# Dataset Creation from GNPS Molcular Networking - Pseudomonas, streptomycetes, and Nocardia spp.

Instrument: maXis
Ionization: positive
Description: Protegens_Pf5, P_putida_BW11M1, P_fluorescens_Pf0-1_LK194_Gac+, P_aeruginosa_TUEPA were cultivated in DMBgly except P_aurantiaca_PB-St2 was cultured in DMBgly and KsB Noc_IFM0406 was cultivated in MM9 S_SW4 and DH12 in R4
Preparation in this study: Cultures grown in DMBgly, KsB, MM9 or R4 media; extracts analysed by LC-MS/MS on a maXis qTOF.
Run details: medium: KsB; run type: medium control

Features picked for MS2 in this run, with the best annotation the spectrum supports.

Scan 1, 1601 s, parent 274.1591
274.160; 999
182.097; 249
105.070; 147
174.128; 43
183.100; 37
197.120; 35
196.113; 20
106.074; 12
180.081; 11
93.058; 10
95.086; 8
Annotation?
Likely formula C20H19N ([M+H]+, ion C20H20N+).
Peaks:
  274.160: C20H20N+ (precursor)
  197.120: C14H15N+•
  196.113: C14H14N+ (loss of C6H6)
  182.097: C13H12N+ (loss of C7H8)
  180.081: C13H10N+ (loss of C7H10)
  174.128: C12H16N+
  105.070: C8H9+

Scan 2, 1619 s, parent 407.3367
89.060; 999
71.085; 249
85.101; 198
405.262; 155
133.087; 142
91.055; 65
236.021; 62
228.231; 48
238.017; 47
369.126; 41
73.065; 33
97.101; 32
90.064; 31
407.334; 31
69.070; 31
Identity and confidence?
Formula C22H46O6, ion [M+H]+. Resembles Laureth-5 (CCCCCCCCCCCCOCCOCCOCCOCCOCCO) but not peak for peak; possibly an isomer. The spectrum does not place double bonds or branches.
Peaks:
  407.334: C22H47O6+ (precursor)
  97.101: C7H13+
  85.101: C6H13+
  73.065: C4H9O+
  71.085: C5H11+
  69.070: C5H9+

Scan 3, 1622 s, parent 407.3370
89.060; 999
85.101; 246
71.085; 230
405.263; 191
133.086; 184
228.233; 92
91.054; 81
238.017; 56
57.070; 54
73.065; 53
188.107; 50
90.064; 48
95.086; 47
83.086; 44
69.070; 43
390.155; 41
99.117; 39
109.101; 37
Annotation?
[M+H]+ of C22H46O6. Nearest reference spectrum Laureth-5, CCCCCCCCCCCCOCCOCCOCCOCCOCCO; the fit is partial, so an isomer is as likely. The spectrum does not place double bonds or branches.
Peaks:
  99.117: C7H15+
  85.101: C6H13+
  83.086: C6H11+
  73.065: C4H9O+
  71.085: C5H11+
  69.070: C5H9+
  57.070: C4H9+

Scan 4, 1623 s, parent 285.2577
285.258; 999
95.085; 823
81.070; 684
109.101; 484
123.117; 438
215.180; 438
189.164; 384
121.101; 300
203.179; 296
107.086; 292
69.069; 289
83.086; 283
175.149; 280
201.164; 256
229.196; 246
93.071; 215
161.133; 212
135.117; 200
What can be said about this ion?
The ion is C21H33+.
Peaks:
  285.258: C21H33+ (precursor)
  229.196: C17H25+ (loss of C4H8)
  215.180: C16H23+ (loss of C5H10)
  203.179: C15H23+ (loss of C6H10)
  201.164: C15H21+ (loss of C6H12)
  189.164: C14H21+ (loss of C7H12)
  175.149: C13H19+
  161.133: C12H17+
  135.117: C10H15+
  123.117: C9H15+
  121.101: C9H13+
  109.101: C8H13+
  107.086: C8H11+
  95.085: C7H11+
  93.071: C7H9+
  83.086: C6H11+
  81.070: C6H9+
  69.069: C5H9+
Chance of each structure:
  0.30 pregnanediol, CC(O)C1CCC2C3CCC4CC(O)CCC4(C)C3CCC12C as [M+H-2H2O]+
  0.06 C=C1CCC(=CC=C2CCCC3(C)C(C)CCC23)CC1C as [M+H]+
  0.03 bolasterone m, CC1CC2CC(O)CCC2(C)C2CCC3(C)C(CCC3(C)O)C12 as [M+H-2H2O]+
  0.61 something else

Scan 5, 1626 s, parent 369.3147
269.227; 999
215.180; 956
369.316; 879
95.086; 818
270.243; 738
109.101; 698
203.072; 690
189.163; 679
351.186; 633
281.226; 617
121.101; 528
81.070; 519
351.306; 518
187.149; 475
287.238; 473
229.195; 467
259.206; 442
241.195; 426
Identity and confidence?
Tentative composition C26H41O+.
Peaks:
  369.316: C26H41O+ (precursor)
  351.306: C26H39+ (loss of H2O)
  287.238: C20H31O+ (loss of C6H10)
  281.226: C21H29+ (loss of C5H12O)
  269.227: C20H29+
  259.206: C18H27O+
  241.195: C18H25+
  229.195: C17H25+
  215.180: C16H23+
  189.163: C14H21+
  187.149: C14H19+
  121.101: C9H13+
  109.101: C8H13+
  95.086: C7H11+
  81.070: C6H9+

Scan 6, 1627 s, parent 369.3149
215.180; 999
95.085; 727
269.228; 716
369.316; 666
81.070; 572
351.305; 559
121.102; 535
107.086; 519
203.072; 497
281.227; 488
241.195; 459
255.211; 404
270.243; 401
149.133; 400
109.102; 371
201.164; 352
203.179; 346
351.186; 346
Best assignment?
The ion is C26H41O+.
Peaks:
  369.316: C26H41O+ (precursor)
  351.305: C26H39+ (loss of H2O)
  281.227: C21H29+ (loss of C5H12O)
  269.228: C20H29+
  255.211: C19H27+
  241.195: C18H25+
  215.180: C16H23+
  203.179: C15H23+
  201.164: C15H21+
  149.133: C11H17+
  121.102: C9H13+
  109.102: C8H13+
  107.086: C8H11+
  95.085: C7H11+
  81.070: C6H9+

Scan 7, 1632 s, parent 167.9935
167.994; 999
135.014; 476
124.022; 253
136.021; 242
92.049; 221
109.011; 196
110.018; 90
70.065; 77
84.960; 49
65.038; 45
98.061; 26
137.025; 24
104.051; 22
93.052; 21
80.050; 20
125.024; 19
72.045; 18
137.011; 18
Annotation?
[M+H]+ of 2-Mercaptobenzothiazole (C7H5NS2); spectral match. s1c(=S)[nH]c2ccccc12.
Peaks:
  167.994: C7H6NS2+ (precursor)
  136.021: C7H6NS+ (loss of S)
  135.014: C7H5NS+•
  124.022: C6H6NS+ (loss of CS)
  110.018: C6H6S+•
  109.011: C6H5S+ (loss of CHNS)
  104.051: C7H6N+ (loss of S2)
  92.049: C6H6N+ (loss of CS2)
  65.038: C5H5+

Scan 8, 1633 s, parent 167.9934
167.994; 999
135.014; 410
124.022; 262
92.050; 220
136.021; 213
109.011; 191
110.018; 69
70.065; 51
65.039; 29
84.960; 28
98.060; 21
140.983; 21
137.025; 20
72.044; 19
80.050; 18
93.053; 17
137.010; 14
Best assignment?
C7H5NS2, seen as [M+H]+. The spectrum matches 2-Mercaptobenzothiazole, S=c1[nH]c2ccccc2s1 (MSI level 2).
Peaks:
  167.994: C7H6NS2+ (precursor)
  140.983: C6H5S2+ (loss of HCN)
  136.021: C7H6NS+ (loss of S)
  135.014: C7H5NS+•
  124.022: C6H6NS+ (loss of CS)
  110.018: C6H6S+•
  109.011: C6H5S+ (loss of CHNS)
  92.050: C6H6N+ (loss of CS2)
  65.039: C5H5+

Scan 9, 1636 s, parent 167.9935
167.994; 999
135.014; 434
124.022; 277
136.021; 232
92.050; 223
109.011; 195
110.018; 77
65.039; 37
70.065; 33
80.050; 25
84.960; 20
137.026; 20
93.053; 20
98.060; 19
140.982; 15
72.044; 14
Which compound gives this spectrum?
2-Mercaptobenzothiazole, C7H5NS2, [M+H]+, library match (level 2). SMILES S=c1[nH]c2ccccc2s1.
Peaks:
  167.994: C7H6NS2+ (precursor)
  140.982: C6H5S2+ (loss of HCN)
  136.021: C7H6NS+ (loss of S)
  135.014: C7H5NS+•
  124.022: C6H6NS+ (loss of CS)
  110.018: C6H6S+•
  109.011: C6H5S+ (loss of CHNS)
  92.050: C6H6N+ (loss of CS2)
  65.039: C5H5+

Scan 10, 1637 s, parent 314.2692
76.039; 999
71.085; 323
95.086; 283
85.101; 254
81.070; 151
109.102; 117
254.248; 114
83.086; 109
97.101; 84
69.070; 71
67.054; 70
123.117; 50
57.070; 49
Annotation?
N-palmitoylglycine, C18H35NO3, [M+H]+, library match (level 2). SMILES CCCCCCCCCCCCCCCC(=O)NCC(=O)O Branching and double-bond position are not determined by this spectrum.
Peaks:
  123.117: C9H15+
  109.102: C8H13+
  97.101: C7H13+
  95.086: C7H11+
  85.101: C6H13+
  83.086: C6H11+
  81.070: C6H9+
  76.039: C2H6NO2+
  71.085: C5H11+
  69.070: C5H9+
  67.054: C5H7+
  57.070: C4H9+

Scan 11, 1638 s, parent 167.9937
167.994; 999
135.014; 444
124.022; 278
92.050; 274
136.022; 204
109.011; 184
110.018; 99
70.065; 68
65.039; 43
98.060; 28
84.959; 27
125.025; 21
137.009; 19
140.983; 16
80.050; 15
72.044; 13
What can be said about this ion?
[M+H]+ of 2-Mercaptobenzothiazole (C7H5NS2); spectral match. S=c1[nH]c2ccccc2s1.
Peaks:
  167.994: C7H6NS2+ (precursor)
  140.983: C6H5S2+ (loss of HCN)
  136.022: C7H6NS+ (loss of S)
  135.014: C7H5NS+•
  124.022: C6H6NS+ (loss of CS)
  110.018: C6H6S+•
  109.011: C6H5S+ (loss of CHNS)
  92.050: C6H6N+ (loss of CS2)
  65.039: C5H5+

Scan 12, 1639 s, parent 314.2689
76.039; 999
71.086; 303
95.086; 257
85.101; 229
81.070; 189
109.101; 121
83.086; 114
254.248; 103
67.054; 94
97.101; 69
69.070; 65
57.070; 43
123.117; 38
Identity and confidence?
Level 2: N-palmitoylglycine | C18H35NO3 | [M+H]+ | CCCCCCCCCCCCCCCC(=O)NCC(=O)O Branching and double-bond position are not determined by this spectrum.
Peaks:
  123.117: C9H15+
  109.101: C8H13+
  97.101: C7H13+
  95.086: C7H11+
  85.101: C6H13+
  83.086: C6H11+
  81.070: C6H9+
  76.039: C2H6NO2+
  71.086: C5H11+
  69.070: C5H9+
  67.054: C5H7+
  57.070: C4H9+

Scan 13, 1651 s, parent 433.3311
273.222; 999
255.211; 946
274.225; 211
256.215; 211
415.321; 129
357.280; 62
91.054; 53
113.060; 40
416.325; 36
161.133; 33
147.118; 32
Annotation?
The ion is C27H45O4+.
Peaks:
  415.321: C27H43O3+ (loss of H2O)
  357.280: C24H37O2+ (loss of C3H8O2)
  273.222: C19H29O+
  255.211: C19H27+
  113.060: C6H9O2+
  91.054: C7H7+

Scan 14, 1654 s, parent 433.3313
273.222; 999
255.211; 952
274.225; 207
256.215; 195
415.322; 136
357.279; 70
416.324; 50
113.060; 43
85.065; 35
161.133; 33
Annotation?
The ion is C27H45O4+.
Peaks:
  415.322: C27H43O3+ (loss of H2O)
  357.279: C24H37O2+ (loss of C3H8O2)
  273.222: C19H29O+
  255.211: C19H27+
  113.060: C6H9O2+

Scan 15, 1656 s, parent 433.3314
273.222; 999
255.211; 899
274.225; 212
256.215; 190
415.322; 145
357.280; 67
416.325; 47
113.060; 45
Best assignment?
The ion is C27H45O4+.
Peaks:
  415.322: C27H43O3+ (loss of H2O)
  357.280: C24H37O2+ (loss of C3H8O2)
  273.222: C19H29O+
  255.211: C19H27+
  113.060: C6H9O2+

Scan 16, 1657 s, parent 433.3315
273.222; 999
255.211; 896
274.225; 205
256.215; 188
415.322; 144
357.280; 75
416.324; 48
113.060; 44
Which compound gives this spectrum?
The ion is C27H45O4+.
Peaks:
  415.322: C27H43O3+ (loss of H2O)
  357.280: C24H37O2+ (loss of C3H8O2)
  273.222: C19H29O+
  255.211: C19H27+
  113.060: C6H9O2+

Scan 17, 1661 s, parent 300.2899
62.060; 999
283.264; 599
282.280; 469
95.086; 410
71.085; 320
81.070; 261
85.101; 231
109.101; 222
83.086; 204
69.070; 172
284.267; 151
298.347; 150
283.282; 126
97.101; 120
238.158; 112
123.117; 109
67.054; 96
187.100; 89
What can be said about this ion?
Lipid: NAE 16:0 (C18H37NO2, [M+H]+).
Peaks:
  283.264: C18H35O2+ (loss of NH3)
  282.280: C18H36NO+ (loss of H2O)
  123.117: C9H15+
  109.101: C8H13+
  97.101: C7H13+
  95.086: C7H11+
  85.101: C6H13+
  83.086: C6H11+
  81.070: C6H9+
  71.085: C5H11+
  69.070: C5H9+
  67.054: C5H7+
  62.060: C2H8NO+

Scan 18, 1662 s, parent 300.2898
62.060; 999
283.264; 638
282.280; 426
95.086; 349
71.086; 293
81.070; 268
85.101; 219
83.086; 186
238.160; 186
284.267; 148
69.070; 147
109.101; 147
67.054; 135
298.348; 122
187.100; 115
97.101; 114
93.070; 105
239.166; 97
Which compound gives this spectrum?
NAE 16:0, C18H37NO2, [M+H]+; N-acylethanolamine by its class-specific fragments. Branching and the place of the chain on the backbone are not determined.
Peaks:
  283.264: C18H35O2+ (loss of NH3)
  282.280: C18H36NO+ (loss of H2O)
  109.101: C8H13+
  97.101: C7H13+
  95.086: C7H11+
  93.070: C7H9+
  85.101: C6H13+
  83.086: C6H11+
  81.070: C6H9+
  71.086: C5H11+
  69.070: C5H9+
  67.054: C5H7+
  62.060: C2H8NO+

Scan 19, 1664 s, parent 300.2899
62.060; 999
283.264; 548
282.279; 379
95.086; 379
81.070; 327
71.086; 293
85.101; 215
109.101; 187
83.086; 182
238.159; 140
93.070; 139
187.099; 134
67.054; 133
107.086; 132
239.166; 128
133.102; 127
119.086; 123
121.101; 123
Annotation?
NAE 16:0, C18H37NO2, [M+H]+; N-acylethanolamine by its class-specific fragments.
Peaks:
  283.264: C18H35O2+ (loss of NH3)
  282.279: C18H36NO+ (loss of H2O)
  133.102: C10H13+
  121.101: C9H13+
  119.086: C9H11+
  109.101: C8H13+
  107.086: C8H11+
  95.086: C7H11+
  93.070: C7H9+
  85.101: C6H13+
  83.086: C6H11+
  81.070: C6H9+
  71.086: C5H11+
  67.054: C5H7+
  62.060: C2H8NO+

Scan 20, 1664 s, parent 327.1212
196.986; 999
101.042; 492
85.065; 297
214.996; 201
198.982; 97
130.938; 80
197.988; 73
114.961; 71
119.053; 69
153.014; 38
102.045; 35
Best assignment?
Likely formula C13H27O3PS2 ([M+H]+, ion C13H28O3PS2+).
Peaks:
  214.996: C5H12O3PS2+
  114.961: H4O3PS+
  101.042: C5H9S+

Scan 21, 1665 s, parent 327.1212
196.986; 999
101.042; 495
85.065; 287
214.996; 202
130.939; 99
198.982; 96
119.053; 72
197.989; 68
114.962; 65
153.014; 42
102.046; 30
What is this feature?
Likely formula C13H27O3PS2 ([M+H]+, ion C13H28O3PS2+).
Peaks:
  214.996: C5H12O3PS2+
  114.962: H4O3PS+
  101.042: C5H9S+

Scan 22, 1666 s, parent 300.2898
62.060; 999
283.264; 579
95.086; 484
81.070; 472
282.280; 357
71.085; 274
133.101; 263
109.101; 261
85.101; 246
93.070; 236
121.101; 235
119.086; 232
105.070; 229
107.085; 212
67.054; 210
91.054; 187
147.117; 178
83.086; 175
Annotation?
Fragments are those of a N-acylethanolamine. Mass fits NAE 16:0, C18H37NO2, as [M+H]+.
Peaks:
  283.264: C18H35O2+ (loss of NH3)
  282.280: C18H36NO+ (loss of H2O)
  147.117: C11H15+
  133.101: C10H13+
  121.101: C9H13+
  119.086: C9H11+
  109.101: C8H13+
  107.085: C8H11+
  105.070: C8H9+
  95.086: C7H11+
  93.070: C7H9+
  91.054: C7H7+
  85.101: C6H13+
  83.086: C6H11+
  81.070: C6H9+
  71.085: C5H11+
  67.054: C5H7+
  62.060: C2H8NO+

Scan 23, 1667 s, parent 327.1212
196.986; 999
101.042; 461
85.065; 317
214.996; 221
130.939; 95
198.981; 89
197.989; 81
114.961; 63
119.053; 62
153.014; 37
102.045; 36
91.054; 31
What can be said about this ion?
Likely formula C13H27O3PS2 ([M+H]+, ion C13H28O3PS2+).
Peaks:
  214.996: C5H12O3PS2+
  114.961: H4O3PS+
  101.042: C5H9S+

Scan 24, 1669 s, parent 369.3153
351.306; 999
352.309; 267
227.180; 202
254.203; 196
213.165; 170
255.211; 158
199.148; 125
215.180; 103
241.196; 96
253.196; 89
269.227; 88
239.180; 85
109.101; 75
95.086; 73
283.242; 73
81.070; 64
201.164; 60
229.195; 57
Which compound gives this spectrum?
Likely formula C26H44O3 ([M+H-2H2O]+, ion C26H41O+). Class: Steroids and steroid derivatives.
Peaks:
  351.306: C26H39+ (loss of H2O)
  283.242: C21H31+ (loss of C5H10O)
  269.227: C20H29+
  255.211: C19H27+
  254.203: C19H26+•
  253.196: C19H25+
  241.196: C18H25+
  239.180: C18H23+
  229.195: C17H25+
  227.180: C17H23+
  215.180: C16H23+
  213.165: C16H21+
  201.164: C15H21+
  199.148: C15H19+
  109.101: C8H13+
  95.086: C7H11+
  81.070: C6H9+
Chance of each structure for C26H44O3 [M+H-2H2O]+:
  0.20 C=C(C)CCC(C)C1CCC2C3C(O)CC4CC(O)CCC4(C)C3CC(O)C12C
  0.11 C=CCCCC(C)C1CCC2C3C(O)CC4CC(O)CCC4(C)C3CC(O)C12C (in silico)
  0.69 something else

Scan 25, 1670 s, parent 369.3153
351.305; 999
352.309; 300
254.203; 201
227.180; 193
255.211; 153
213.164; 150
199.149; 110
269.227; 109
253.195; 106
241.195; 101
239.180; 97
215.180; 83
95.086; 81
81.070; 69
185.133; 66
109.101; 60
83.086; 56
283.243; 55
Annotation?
Likely formula C26H44O3 ([M+H-2H2O]+, ion C26H41O+).
Peaks:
  351.305: C26H39+ (loss of H2O)
  283.243: C21H31+ (loss of C5H10O)
  269.227: C20H29+
  255.211: C19H27+
  254.203: C19H26+•
  253.195: C19H25+
  241.195: C18H25+
  239.180: C18H23+
  227.180: C17H23+
  215.180: C16H23+
  213.164: C16H21+
  199.149: C15H19+
  185.133: C14H17+
  109.101: C8H13+
  95.086: C7H11+
  83.086: C6H11+
  81.070: C6H9+
Chance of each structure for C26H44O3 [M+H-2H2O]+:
  0.20 C=C(C)CCC(C)C1CCC2C3C(O)CC4CC(O)CCC4(C)C3CC(O)C12C
  0.11 C=CCCCC(C)C1CCC2C3C(O)CC4CC(O)CCC4(C)C3CC(O)C12C (in silico)
  0.69 something else

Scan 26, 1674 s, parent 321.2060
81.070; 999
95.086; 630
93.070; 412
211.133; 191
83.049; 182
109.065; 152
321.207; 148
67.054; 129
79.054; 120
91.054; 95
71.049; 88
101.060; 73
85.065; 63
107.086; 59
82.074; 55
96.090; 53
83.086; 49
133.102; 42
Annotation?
The ion is C19H29O4+.
Peaks:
  321.207: C19H29O4+ (precursor)
  211.133: C12H19O3+
  133.102: C10H13+
  109.065: C7H9O+
  107.086: C8H11+
  101.060: C5H9O2+
  95.086: C7H11+
  93.070: C7H9+
  91.054: C7H7+
  85.065: C5H9O+
  83.086: C6H11+
  83.049: C5H7O+
  81.070: C6H9+
  79.054: C6H7+
  71.049: C4H7O+
  67.054: C5H7+

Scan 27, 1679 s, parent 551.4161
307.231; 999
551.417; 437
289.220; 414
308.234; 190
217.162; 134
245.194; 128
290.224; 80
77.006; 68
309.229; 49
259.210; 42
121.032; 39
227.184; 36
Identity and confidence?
Likely formula C30H62O4S2 ([M+H]+, ion C30H63O4S2+).
Peaks:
  551.417: C30H63O4S2+ (precursor)
  307.231: C16H35O3S+
  289.220: C16H33O2S+
  259.210: C15H31OS+
  245.194: C14H29OS+
  217.162: C12H25OS+
  77.006: C2H5OS+
Chance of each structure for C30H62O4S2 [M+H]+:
  0.19 CCCCCCCCCCCCS(=O)CCOCCOCCS(=O)CCCCCCCCCCCC (in silico)
  0.81 something else

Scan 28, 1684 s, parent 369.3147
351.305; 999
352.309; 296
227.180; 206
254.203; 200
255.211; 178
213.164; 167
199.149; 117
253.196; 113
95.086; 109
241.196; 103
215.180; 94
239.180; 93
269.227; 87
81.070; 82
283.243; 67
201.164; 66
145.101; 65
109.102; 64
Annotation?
Likely formula C26H44O3 ([M+H-2H2O]+, ion C26H41O+).
Peaks:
  351.305: C26H39+ (loss of H2O)
  283.243: C21H31+ (loss of C5H10O)
  269.227: C20H29+
  255.211: C19H27+
  254.203: C19H26+•
  253.196: C19H25+
  241.196: C18H25+
  239.180: C18H23+
  227.180: C17H23+
  215.180: C16H23+
  213.164: C16H21+
  201.164: C15H21+
  199.149: C15H19+
  145.101: C11H13+
  109.102: C8H13+
  95.086: C7H11+
  81.070: C6H9+
Chance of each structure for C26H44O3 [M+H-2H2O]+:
  0.20 C=C(C)CCC(C)C1CCC2C3C(O)CC4CC(O)CCC4(C)C3CC(O)C12C
  0.11 C=CCCCC(C)C1CCC2C3C(O)CC4CC(O)CCC4(C)C3CC(O)C12C (in silico)
  0.69 something else

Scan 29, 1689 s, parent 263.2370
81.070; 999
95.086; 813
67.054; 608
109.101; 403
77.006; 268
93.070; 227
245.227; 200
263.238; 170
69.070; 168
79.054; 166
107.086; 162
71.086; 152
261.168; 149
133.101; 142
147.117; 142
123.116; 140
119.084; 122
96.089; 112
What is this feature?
The ion is C18H31O+.
Peaks:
  263.238: C18H31O+ (precursor)
  245.227: C18H29+ (loss of H2O)
  147.117: C11H15+
  133.101: C10H13+
  123.116: C9H15+
  109.101: C8H13+
  107.086: C8H11+
  95.086: C7H11+
  93.070: C7H9+
  81.070: C6H9+
  79.054: C6H7+
  71.086: C5H11+
  69.070: C5H9+
  67.054: C5H7+
